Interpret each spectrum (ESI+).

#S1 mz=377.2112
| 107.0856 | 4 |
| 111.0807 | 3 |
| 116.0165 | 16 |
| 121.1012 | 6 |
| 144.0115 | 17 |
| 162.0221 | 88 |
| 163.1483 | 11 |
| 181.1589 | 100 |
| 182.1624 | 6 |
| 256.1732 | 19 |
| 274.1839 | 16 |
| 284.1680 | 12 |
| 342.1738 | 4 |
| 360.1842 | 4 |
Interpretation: Ion C17H33N2O5S+, likely [M+H]+ of C17H32N2O5S; structure open. Likely class: Carboxylic acids and derivatives. Observed at 5.1 min.
Assigned peaks: 107.0856: C8H11+; 116.0165: C4H6NOS+; 121.1012: C9H13+; 144.0115: C5H6NO2S+; 162.0221: C5H8NO3S+; 163.1483: C12H19+; 181.1589: C12H21O+; 256.1732: C14H26NOS+; 274.1839: C14H28NO2S+; 284.1680: C15H26NO2S+ (C2H7NO3 lost); 360.1842: C17H30NO5S+ (NH3 lost)
Candidates for C17H32N2O5S [M+H]+, with the chance of each: CCCCCCCCCC(O)CC(=O)NC(CS)C(=O)NCC(=O)O (in silico): 0.10; something else: 0.90

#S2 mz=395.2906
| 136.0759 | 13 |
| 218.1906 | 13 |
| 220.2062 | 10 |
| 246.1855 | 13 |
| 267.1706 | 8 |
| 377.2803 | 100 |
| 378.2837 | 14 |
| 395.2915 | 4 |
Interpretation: Composition C22H39N2O4+; not identified further. Likely class: Carboxylic acids and derivatives. Observed at 5.2 min.
Assigned peaks: 136.0759: C8H10NO+; 218.1906: C15H24N+; 220.2062: C15H26N+; 246.1855: C16H24NO+; 267.1706: C14H23N2O3+; 377.2803: C22H37N2O3+ (H2O lost); 395.2915: C22H39N2O4+ precursor

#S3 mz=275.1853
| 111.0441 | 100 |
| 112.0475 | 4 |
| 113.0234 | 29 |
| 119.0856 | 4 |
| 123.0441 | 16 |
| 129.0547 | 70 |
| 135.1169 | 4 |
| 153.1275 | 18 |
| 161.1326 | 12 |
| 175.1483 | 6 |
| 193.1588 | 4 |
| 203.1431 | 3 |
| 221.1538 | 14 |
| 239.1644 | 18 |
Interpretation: Ion C14H27O5+, likely [M+H]+ of C14H26O5; structure open. Observed at 5.0 min.
Assigned peaks: 111.0441: C6H7O2+; 113.0234: C5H5O3+; 119.0856: C9H11+; 123.0441: C7H7O2+; 129.0547: C6H9O3+; 153.1275: C10H17O+; 161.1326: C12H17+; 175.1483: C13H19+; 221.1538: C14H21O2+ (3 H2O lost); 239.1644: C14H23O3+ (2 H2O lost)

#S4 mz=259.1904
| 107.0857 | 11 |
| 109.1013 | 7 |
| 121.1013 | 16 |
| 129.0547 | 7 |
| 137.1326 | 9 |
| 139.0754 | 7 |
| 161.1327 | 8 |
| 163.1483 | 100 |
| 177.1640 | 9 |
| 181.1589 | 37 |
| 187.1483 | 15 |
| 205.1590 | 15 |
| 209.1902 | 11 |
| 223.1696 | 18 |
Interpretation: Ion C14H27O4+, likely [M+H]+ of C14H26O4; structure open. Observed at 4.8 min.
Assigned peaks: 107.0857: C8H11+; 109.1013: C8H13+; 121.1013: C9H13+; 129.0547: C6H9O3+; 137.1326: C10H17+; 139.0754: C8H11O2+; 161.1327: C12H17+ (C2H10O4 lost); 163.1483: C12H19+ (C2H8O4 lost); 177.1640: C13H21+ (CH6O4 lost); 181.1589: C12H21O+ (C2H6O3 lost); 187.1483: C14H19+ (H8O4 lost); 205.1590: C14H21O+ (3 H2O lost); 223.1696: C14H23O2+ (2 H2O lost)

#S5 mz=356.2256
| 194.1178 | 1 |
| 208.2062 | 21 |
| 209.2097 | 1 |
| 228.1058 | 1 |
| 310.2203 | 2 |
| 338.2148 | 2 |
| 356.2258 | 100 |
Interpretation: C19H34NO3S+ fits the precursor and fragments; [M+H]+ of C19H33NO3S. Structure not assigned. Observed at 5.4 min.
Assigned peaks: 208.2062: C14H26N+; 228.1058: C11H18NO2S+; 310.2203: C18H32NOS+ (CH2O2 lost); 338.2148: C19H32NO2S+ (H2O lost); 356.2258: C19H34NO3S+ precursor

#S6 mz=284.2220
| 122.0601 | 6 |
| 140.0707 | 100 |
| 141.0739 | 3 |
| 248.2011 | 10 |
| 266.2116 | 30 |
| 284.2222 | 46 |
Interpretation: Ion C16H30NO3+, likely [M+H]+ of C16H29NO3; structure open. Observed at 5.0 min.
Assigned peaks: 122.0601: C7H8NO+; 140.0707: C7H10NO2+; 248.2011: C16H26NO+ (2 H2O lost); 266.2116: C16H28NO2+ (H2O lost); 284.2222: C16H30NO3+ precursor

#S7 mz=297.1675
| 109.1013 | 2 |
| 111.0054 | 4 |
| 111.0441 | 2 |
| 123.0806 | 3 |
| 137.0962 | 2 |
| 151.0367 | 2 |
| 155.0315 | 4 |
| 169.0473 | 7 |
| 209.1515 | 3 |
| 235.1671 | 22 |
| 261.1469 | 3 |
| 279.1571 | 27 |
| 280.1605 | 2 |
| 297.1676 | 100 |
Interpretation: Ion C14H26NaO5+, likely [M+Na]+ of C14H26O5; structure open. Observed at 5.0 min.
Assigned peaks: 109.1013: C8H13+; 111.0054: C3H4NaO3+; 111.0441: C6H7O2+; 123.0806: C8H11O+; 137.0962: C9H13O+; 151.0367: C6H8NaO3+; 155.0315: C5H8NaO4+; 169.0473: C6H10NaO4+; 209.1515: C11H22NaO2+ (C3H4O3 lost); 235.1671: C13H24NaO2+ (CH2O3 lost); 279.1571: C14H24NaO4+ (H2O lost); 297.1676: C14H26NaO5+ precursor

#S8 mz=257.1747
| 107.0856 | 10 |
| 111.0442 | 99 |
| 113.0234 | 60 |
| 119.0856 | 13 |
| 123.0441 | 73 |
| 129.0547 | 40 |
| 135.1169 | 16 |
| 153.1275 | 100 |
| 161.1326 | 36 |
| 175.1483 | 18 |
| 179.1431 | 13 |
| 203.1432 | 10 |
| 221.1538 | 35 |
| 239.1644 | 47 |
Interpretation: Ion C14H25O4+, likely [M+H]+ of C14H24O4; structure open. Observed at 5.0 min.
Assigned peaks: 107.0856: C8H11+; 111.0442: C6H7O2+; 113.0234: C5H5O3+; 119.0856: C9H11+; 123.0441: C7H7O2+; 129.0547: C6H9O3+; 135.1169: C10H15+; 153.1275: C10H17O+; 161.1326: C12H17+ (C2H8O4 lost); 175.1483: C13H19+ (CH6O4 lost); 179.1431: C12H19O+ (C2H6O3 lost); 203.1432: C14H19O+ (3 H2O lost); 221.1538: C14H21O2+ (2 H2O lost); 239.1644: C14H23O3+ (H2O lost)

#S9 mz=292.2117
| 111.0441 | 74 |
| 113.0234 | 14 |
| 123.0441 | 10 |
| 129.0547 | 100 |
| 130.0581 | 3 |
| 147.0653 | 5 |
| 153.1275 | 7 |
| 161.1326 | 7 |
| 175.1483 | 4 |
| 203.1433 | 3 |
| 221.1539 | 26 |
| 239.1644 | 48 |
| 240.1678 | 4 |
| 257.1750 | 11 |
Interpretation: Ion C14H30NO5+, likely [M+NH4]+ of C14H26O5; structure open. Observed at 5.0 min.
Assigned peaks: 111.0441: C6H7O2+; 113.0234: C5H5O3+; 123.0441: C7H7O2+; 129.0547: C6H9O3+; 147.0653: C6H11O4+; 153.1275: C10H17O+; 161.1326: C12H17+; 221.1539: C14H21O2+ (H9NO3 lost); 239.1644: C14H23O3+ (2 H2O + NH3 lost); 257.1750: C14H25O4+ (H2O + NH3 lost)

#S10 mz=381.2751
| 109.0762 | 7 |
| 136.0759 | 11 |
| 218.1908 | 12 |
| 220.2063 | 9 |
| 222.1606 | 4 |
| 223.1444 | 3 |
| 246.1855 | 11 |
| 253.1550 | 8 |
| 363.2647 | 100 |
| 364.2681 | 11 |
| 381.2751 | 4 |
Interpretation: Composition C21H37N2O4+; not identified further. Likely class: Carboxylic acids and derivatives. Observed at 4.8 min.
Assigned peaks: 109.0762: C6H9N2+; 136.0759: C8H10NO+; 218.1908: C15H24N+; 220.2063: C15H26N+; 246.1855: C16H24NO+; 253.1550: C13H21N2O3+; 363.2647: C21H35N2O3+ (H2O lost); 381.2751: C21H37N2O4+ precursor

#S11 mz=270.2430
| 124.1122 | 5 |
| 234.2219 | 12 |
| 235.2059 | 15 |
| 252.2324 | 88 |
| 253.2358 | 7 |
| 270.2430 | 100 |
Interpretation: Ion C16H32NO2+, likely [M+H]+ of C16H31NO2; structure open. Observed at 4.9 min.
Assigned peaks: 124.1122: C8H14N+; 234.2219: C16H28N+ (2 H2O lost); 235.2059: C16H27O+ (H2O + NH3 lost); 252.2324: C16H30NO+ (H2O lost); 270.2430: C16H32NO2+ precursor
Candidates for C16H31NO2 [M+H]+, with the chance of each: CCCCCCCC1CC(O)CC2(CCCCN2)O1 (in silico): 0.12; something else: 0.88

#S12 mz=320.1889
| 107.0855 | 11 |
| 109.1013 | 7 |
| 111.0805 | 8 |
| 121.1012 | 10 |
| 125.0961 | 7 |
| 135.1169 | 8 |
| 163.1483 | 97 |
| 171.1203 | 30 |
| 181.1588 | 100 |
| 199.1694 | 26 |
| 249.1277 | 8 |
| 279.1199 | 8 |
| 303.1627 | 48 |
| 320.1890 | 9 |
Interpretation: Composition C15H30NO4S+; not identified further. Observed at 5.3 min.
Assigned peaks: 107.0855: C8H11+; 109.1013: C8H13+; 111.0805: C7H11O+; 121.1012: C9H13+; 125.0961: C8H13O+; 135.1169: C10H15+; 163.1483: C12H19+; 171.1203: C10H19S+; 181.1588: C12H21O+; 199.1694: C12H23O2+; 303.1627: C15H27O4S+ (NH3 lost); 320.1890: C15H30NO4S+ precursor

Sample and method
Organism or sample type: Pseudomonas sp. OV657
Mass spectrometer: Q Exactive
Run details: medium: R2A; strain: Pseudomonas sp. OV657; method: C18 reverse phase, positive mode, Q Exactive; extract: methanol-water (1:1); material: culture supernatant
Title: Populus trees 153 microbial isolates
MassIVE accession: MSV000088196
